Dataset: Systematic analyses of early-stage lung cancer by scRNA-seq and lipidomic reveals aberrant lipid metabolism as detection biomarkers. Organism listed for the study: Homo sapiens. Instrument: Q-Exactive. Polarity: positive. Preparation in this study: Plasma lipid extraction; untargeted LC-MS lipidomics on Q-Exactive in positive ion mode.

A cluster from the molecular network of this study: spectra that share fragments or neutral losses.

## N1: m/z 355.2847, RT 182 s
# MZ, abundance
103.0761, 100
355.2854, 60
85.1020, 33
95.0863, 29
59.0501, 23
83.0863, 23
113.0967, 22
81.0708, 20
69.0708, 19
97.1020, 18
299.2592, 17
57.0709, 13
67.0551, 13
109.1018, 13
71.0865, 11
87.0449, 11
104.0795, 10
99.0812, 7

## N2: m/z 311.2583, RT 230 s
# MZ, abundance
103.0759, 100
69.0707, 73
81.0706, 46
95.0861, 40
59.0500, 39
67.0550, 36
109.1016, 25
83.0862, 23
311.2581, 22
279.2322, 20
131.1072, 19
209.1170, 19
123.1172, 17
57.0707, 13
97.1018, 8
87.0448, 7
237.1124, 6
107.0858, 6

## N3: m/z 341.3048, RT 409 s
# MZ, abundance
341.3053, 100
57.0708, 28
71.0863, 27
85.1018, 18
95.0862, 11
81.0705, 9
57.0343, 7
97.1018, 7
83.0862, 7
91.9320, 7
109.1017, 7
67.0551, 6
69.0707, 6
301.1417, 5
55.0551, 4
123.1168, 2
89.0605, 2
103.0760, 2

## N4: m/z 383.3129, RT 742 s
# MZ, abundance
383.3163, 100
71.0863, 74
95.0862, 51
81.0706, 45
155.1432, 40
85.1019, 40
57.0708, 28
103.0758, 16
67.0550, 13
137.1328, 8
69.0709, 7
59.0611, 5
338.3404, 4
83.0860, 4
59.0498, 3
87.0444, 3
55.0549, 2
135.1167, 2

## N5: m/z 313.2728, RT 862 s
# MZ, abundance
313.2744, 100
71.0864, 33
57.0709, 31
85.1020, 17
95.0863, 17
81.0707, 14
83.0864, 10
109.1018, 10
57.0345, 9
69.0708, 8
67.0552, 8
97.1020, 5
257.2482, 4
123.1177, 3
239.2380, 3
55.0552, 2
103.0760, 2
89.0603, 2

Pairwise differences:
N3 - N5: 28.0320 (+C2H4)
N4 - N5: 70.0401 (+C4H6O)
N1 - N5: 42.0118 (+C2H2O)
N1 - N2: 44.0264 (+C2H4O)

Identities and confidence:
N3: [M+H-H2O]+ of MG 18:0, C21H42O4.
N5: Best ion formula, uncertain: C19H37O3+. May be an in-source fragment.
N4: Composition C23H43O4+; not identified further. May be an in-source fragment.
N1: Formula only (level 4): ion C21H39O4+; adduct uncertain.
N2: Composition C19H35O3+; not identified further.
